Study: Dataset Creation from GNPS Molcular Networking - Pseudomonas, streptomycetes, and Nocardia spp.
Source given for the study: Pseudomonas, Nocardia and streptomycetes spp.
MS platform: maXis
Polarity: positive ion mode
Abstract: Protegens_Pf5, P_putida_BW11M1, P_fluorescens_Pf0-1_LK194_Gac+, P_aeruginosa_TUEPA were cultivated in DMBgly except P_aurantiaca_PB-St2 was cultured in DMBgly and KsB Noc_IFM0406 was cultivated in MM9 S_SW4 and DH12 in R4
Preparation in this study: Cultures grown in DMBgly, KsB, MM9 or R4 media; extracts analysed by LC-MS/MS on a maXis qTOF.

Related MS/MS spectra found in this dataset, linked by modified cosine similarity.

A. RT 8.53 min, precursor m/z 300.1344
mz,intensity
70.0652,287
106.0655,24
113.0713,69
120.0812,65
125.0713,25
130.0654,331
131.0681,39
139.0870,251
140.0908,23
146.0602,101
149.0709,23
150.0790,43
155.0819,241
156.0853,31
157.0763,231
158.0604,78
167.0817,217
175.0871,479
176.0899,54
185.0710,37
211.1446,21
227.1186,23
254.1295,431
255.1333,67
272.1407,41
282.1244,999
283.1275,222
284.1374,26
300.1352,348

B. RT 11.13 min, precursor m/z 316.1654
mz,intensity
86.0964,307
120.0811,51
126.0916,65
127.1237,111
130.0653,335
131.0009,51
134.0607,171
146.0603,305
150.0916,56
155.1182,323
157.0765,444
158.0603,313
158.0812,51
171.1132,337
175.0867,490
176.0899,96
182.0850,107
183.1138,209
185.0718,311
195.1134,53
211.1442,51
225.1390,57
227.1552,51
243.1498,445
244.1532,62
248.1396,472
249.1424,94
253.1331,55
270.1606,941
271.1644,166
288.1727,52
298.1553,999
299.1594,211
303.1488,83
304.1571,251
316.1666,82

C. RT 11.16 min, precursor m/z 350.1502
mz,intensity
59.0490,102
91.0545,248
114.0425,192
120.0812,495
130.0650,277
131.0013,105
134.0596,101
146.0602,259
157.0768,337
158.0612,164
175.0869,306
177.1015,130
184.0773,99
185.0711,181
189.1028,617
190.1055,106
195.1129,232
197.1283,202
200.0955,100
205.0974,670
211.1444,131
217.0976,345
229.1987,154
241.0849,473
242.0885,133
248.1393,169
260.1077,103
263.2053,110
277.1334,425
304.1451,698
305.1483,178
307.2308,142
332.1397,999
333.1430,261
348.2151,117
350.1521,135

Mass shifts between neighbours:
A to B: +16.0310, +CH4
A to C: +50.0158, +C4H2

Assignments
B: [M+H]+ of C17H21N3O3; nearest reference c1ccc2c(c1)NC1N3C(=O)C(CC(C)C)NC(=O)C3CC21O, or a close isomer.
A: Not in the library, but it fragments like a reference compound (CC(C)CC1NC(=O)C2CC3(O)c4ccccc4NC3N2C1=O) offset by -16.0313 = -CH4. That gives C16H17N3O3 ([M+H]+). The formula is firmer than the structure.
C: Ion C20H20N3O3+, likely [M+H]+ of C20H19N3O3; structure open.
